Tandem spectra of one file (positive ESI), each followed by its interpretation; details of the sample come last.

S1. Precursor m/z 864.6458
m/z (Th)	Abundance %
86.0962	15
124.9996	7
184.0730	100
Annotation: [M+H]+ of PC 42:5, C50H90NO8P (rule-based lipid annotation). Only the total of carbons and double bonds is known. Collision energy 27.5.
Peak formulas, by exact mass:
  86.0962 C5H12N+
  124.9996 C2H6O4P+

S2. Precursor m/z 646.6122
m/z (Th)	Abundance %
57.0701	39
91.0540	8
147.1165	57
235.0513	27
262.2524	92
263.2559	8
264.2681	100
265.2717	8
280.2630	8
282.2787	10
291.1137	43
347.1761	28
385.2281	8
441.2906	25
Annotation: ceramide; Cer 42:3;O2; C42H79NO3; [M+H]+. Collision energy 27.5.
Peak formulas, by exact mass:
  57.0701 C4H9+
  91.0540 C7H7+
  147.1165 C11H15+
  262.2524 C18H32N+
  264.2681 C18H34N+
  280.2630 C18H34NO+
  282.2787 C18H36NO+

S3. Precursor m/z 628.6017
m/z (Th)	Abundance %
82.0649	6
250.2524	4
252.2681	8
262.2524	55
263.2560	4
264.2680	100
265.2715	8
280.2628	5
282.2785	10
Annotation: Level 3: Cer 42:3;O2 | C42H79NO3 | [M+H-H2O]+. Sum composition; the individual chains are not resolved. Collision energy 27.5.
Peak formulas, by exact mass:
  82.0649 C5H8N+
  250.2524 C17H32N+
  252.2681 C17H34N+
  262.2524 C18H32N+
  264.2680 C18H34N+
  280.2628 C18H34NO+
  282.2785 C18H36NO+

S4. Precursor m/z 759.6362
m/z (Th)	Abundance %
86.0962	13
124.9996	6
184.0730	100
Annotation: Level 3: SM 38:1;O2 | C43H87N2O6P | [M+H]+. Collision energy 27.5.
Peak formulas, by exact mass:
  86.0962 C5H12N+
  124.9996 C2H6O4P+

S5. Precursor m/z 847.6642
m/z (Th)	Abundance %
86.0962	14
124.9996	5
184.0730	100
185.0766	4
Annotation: Unknown. Collision energy 27.5.

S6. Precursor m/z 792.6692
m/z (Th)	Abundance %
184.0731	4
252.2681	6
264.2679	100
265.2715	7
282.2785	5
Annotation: Lipid HexCer 42:2;O2 (C48H91NO8, [M+H-H2O]+); chains and positions are not fixed. (p = 0.90). Collision energy 27.5.
Peak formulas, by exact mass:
  252.2681 C17H34N+
  264.2679 C18H34N+
  282.2785 C18H36NO+

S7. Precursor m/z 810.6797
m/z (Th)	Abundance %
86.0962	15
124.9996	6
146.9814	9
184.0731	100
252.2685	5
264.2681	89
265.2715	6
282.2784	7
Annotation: HexCer 18:1;O2/24:1, C48H91NO8, [M+H]+; hexosylceramide by its class-specific fragments. Double-bond positions are not determined. Collision energy 27.5.
Peak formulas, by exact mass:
  252.2685 C17H34N+
  264.2681 C18H34N+
  282.2784 C18H36NO+

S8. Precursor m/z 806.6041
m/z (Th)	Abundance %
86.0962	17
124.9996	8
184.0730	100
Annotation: The ion is C47H85NO7P+. (p = 0.99). Collision energy 27.5.
Peak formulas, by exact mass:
  86.0962 C5H12N+
  124.9996 C2H6O4P+

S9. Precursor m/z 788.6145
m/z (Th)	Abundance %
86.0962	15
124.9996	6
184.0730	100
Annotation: [M+H]+ of PC 36:1, C44H86NO8P (rule-based lipid annotation). Collision energy 27.5.
Peak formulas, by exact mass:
  86.0962 C5H12N+
  124.9996 C2H6O4P+

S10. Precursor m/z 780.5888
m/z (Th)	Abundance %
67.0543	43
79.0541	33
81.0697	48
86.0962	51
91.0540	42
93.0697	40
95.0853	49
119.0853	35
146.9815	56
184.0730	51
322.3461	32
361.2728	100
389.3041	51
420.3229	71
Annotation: The ion is C45H83NO7P+. Class: Glycerophospholipids. (p = 0.99). Collision energy 27.5.
Peak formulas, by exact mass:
  67.0543 C5H7+
  79.0541 C6H7+
  81.0697 C6H9+
  86.0962 C5H12N+
  91.0540 C7H7+
  93.0697 C7H9+
  95.0853 C7H11+
  119.0853 C9H11+
  322.3461 C22H44N+
  361.2728 C23H37O3+
  389.3041 C25H41O3+
  420.3229 C22H47NO4P+

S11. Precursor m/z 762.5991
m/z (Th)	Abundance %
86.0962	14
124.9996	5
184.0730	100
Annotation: phosphatidylcholine; PC 34:0; C42H84NO8P; [M+H]+. Collision energy 27.5.
Peak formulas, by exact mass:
  86.0962 C5H12N+
  124.9996 C2H6O4P+

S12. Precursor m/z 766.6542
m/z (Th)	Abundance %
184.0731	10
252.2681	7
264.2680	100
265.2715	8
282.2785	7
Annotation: C46H88NO7+; most likely C46H89NO8 as [M+H-H2O]+. No structure assigned. (p = 0.96). Collision energy 27.5.
Peak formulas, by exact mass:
  252.2681 C17H34N+
  264.2680 C18H34N+
  282.2785 C18H36NO+
